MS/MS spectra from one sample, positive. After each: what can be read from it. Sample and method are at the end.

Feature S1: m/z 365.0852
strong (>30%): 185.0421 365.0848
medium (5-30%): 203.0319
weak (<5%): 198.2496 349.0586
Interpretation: Ion formula C15H18NaO9+; adduct and structure open. Eluted at 1.3 min.
Peak formulas, by exact mass: 185.0421 C6H10NaO5+ | 203.0319 C9H8NaO4+ | 365.0848 C15H18NaO9+ (precursor)
Chance of each structure for C15H18O9 [M+Na]+: Caffeic acid 3-glucoside, O=C(O)C=Cc1ccc(O)c(OC2OC(CO)C(O)C(O)C2O)c1 23% | Glucocaffeic acid, O=C(O)C=Cc1ccc(OC2OC(CO)C(O)C(O)C2O)c(O)c1 7% | O=C(O)C(=Cc1ccc(O)cc1)OC1OC(CO)C(O)C(O)C1O 4% | something else 66%

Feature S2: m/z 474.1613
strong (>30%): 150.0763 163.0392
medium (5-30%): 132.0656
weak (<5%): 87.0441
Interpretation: Ion formula C20H28NO12+; adduct and structure open. Eluted at 1.9 min.
Peak formulas, by exact mass: 132.0656 C5H10NO3+ | 150.0763 C5H12NO4+ | 163.0392 C9H7O3+

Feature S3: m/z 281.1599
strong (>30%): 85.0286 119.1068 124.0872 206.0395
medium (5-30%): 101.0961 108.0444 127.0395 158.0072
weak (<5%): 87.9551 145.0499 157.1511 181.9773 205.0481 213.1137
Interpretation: Likely formula C12H24O7 ([M+H]+, ion C12H25O7+). Eluted at 1.9 min.
Peak formulas, by exact mass: 85.0286 C4H5O2+ | 101.0961 C6H13O+ | 119.1068 C6H15O2+ | 127.0395 C6H7O3+ | 145.0499 C6H9O4+

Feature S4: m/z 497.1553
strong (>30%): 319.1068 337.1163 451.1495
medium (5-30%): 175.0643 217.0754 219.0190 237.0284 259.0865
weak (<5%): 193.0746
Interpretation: No annotation. Eluted at 2.0 min.

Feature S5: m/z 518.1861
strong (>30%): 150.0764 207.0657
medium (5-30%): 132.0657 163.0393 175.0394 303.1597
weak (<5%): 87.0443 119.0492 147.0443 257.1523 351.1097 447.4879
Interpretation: Ion formula C22H32NO13+; adduct and structure open. Eluted at 2.2 min.
Peak formulas, by exact mass: 147.0443 C9H7O2+ | 150.0764 C5H12NO4+ | 163.0393 C9H7O3+ | 175.0394 C10H7O3+ | 207.0657 C11H11O4+ | 303.1597 C18H23O4+

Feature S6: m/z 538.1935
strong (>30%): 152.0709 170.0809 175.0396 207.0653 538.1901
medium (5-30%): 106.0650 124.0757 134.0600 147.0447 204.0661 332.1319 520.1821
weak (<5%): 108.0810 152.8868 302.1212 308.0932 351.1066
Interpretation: Likely formula C25H31NO12 ([M+H]+, ion C25H32NO12+). Eluted at 2.3 min.
Peak formulas, by exact mass: 106.0650 C7H8N+ | 108.0810 C7H10N+ | 124.0757 C7H10NO+ | 134.0600 C8H8NO+ | 147.0447 C9H7O2+ | 152.0709 C8H10NO2+ | 170.0809 C8H12NO3+ | 175.0396 C10H7O3+ | 204.0661 C11H10NO3+ | 207.0653 C11H11O4+ | 351.1066 C17H19O8+ | 520.1821 C25H30NO11+ (H2O lost) | 538.1901 C25H32NO12+ (precursor)
Chance of each structure for C25H31NO12 [M+H]+: COc1cc(C=CC(=O)OCC2OC(OCc3cnc(C)c(O)c3CO)C(O)C(O)C2O)cc(OC)c1O (in silico) 19% | something else 81%

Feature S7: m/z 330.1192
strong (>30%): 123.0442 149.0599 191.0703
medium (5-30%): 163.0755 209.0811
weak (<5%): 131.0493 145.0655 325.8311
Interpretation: Ion formula C14H20NO8+; adduct and structure open. Eluted at 2.3 min.
Peak formulas, by exact mass: 123.0442 C7H7O2+ | 131.0493 C9H7O+ | 149.0599 C9H9O2+ | 163.0755 C10H11O2+ | 191.0703 C11H11O3+ | 209.0811 C11H13O4+

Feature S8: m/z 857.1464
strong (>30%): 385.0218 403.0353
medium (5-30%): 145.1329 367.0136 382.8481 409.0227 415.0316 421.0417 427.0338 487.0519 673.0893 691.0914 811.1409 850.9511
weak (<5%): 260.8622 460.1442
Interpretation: Not annotated. Eluted at 2.3 min.

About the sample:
Organism or sample type: Cucumis melo
Instrument: Q Exactive
Treatment: Pseudomonas 1606 and 3610 together
Material: leaf 3
Title: bacterized plants
Tags: Bacterized plants
MassIVE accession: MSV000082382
